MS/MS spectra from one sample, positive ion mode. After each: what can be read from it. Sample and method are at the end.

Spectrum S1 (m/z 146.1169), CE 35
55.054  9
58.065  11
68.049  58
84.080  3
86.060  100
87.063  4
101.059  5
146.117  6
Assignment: Composition C7H16NO2+; not identified further. RT = 5.8 min.
Peaks: 55.054 = C4H7+; 58.065 = C3H8N+; 68.049 = C4H6N+; 86.060 = C4H8NO+; 101.059 = C5H9O2+; 146.117 = C7H16NO2+ (precursor)

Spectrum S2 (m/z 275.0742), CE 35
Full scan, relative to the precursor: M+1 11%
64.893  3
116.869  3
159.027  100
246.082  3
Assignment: Composition C10H12N4NaO4+; not identified further. RT = 5.7 min.
Peaks: 159.027 = C5H4N4NaO+
Structure candidates for C10H12N4O4 [M+Na]+, most likely first: 48% Deoxyinosine, O=c1[nH]cnc2c1ncn2C1CC(O)C(CO)O1; 4% O=c1[nH]cnc2c1ncn2C1OC(CO)CC1O; 4% Nebularine, OCC1OC(n2cnc3cncnc32)C(O)C1O; 44% something else

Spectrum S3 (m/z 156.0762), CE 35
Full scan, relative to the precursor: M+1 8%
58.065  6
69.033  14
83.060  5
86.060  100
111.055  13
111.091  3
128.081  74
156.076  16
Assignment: Composition C6H10N3O2+; not identified further. RT = 5.8 min.
Peaks: 58.065 = C3H8N+; 69.033 = C4H5O+; 83.060 = C4H7N2+; 86.060 = C4H8NO+; 111.055 = C5H7N2O+; 128.081 = C5H10N3O+; 156.076 = C6H10N3O2+ (precursor)

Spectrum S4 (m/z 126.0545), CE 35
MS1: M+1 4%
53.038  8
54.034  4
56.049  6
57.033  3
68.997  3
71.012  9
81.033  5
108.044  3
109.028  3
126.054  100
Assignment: Composition C6H8NO2+; not identified further. RT = 5.8 min.
Peaks: 53.038 = C4H5+; 54.034 = C3H4N+; 56.049 = C3H6N+; 57.033 = C3H5O+; 68.997 = C3HO2+; 71.012 = C3H3O2+; 81.033 = C5H5O+; 108.044 = C6H6NO+; 109.028 = C6H5O2+; 126.054 = C6H8NO2+ (precursor)

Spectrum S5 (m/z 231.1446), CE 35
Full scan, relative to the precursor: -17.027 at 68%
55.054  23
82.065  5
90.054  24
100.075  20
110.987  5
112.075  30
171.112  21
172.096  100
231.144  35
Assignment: Likely formula C9H18N4O3 ([M+H]+, ion C9H19N4O3+). RT = 5.7 min.
Peaks: 55.054 = C4H7+; 82.065 = C5H8N+; 90.054 = C3H8NO2+; 100.075 = C5H10NO+; 112.075 = C6H10NO+; 171.112 = C8H15N2O2+; 172.096 = C8H14NO3+; 231.144 = C9H19N4O3+ (precursor)
Structure candidates for C9H18N4O3 [M+H]+, most likely first: 9% COC(=O)CNC(=O)CCCCN=C(N)N (in silico); 8% NC(N)=NCCCCC(=O)NCCC(=O)O (in silico); 83% something else

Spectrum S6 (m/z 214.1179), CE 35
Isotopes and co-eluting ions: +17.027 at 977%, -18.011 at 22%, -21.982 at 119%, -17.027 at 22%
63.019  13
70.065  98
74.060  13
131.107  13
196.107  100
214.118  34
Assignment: Composition C9H16N3O3+; not identified further. RT = 5.8 min.
Peaks: 70.065 = C4H8N+; 74.060 = C3H8NO+; 131.107 = C7H15O2+; 196.107 = C9H14N3O2+; 214.118 = C9H16N3O3+ (precursor)

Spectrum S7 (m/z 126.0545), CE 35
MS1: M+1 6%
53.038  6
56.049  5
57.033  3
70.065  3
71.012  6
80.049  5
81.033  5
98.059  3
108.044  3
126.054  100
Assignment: Composition C6H8NO2+; not identified further. RT = 5.7 min.
Peaks: 53.038 = C4H5+; 56.049 = C3H6N+; 57.033 = C3H5O+; 70.065 = C4H8N+; 71.012 = C3H3O2+; 80.049 = C5H6N+; 81.033 = C5H5O+; 98.059 = C5H8NO+; 108.044 = C6H6NO+; 126.054 = C6H8NO2+ (precursor)

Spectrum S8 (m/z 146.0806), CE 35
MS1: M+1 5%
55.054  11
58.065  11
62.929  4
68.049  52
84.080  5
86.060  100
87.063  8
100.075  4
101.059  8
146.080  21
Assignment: Likely formula C6H11NO3 ([M+H]+, ion C6H12NO3+). RT = 5.8 min.
Peaks: 55.054 = C4H7+; 58.065 = C3H8N+; 68.049 = C4H6N+; 84.080 = C5H10N+; 86.060 = C4H8NO+; 101.059 = C5H9O2+; 146.080 = C6H12NO3+ (precursor)
Structure candidates for C6H11NO3 [M+H]+, most likely first: 43% COC(=O)C1CC(O)CN1; 57% something else

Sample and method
Sample origin: Homo sapiens
Acquired on: Obitrap ID-X Tribrid
Sample: method: HILIC, positive ESI, metabolomics; clinical group: deceased body donor; material: tibial bone; decomposition stage: Fresh; time: 2-10 days (fresh, pre-placement)
Dataset: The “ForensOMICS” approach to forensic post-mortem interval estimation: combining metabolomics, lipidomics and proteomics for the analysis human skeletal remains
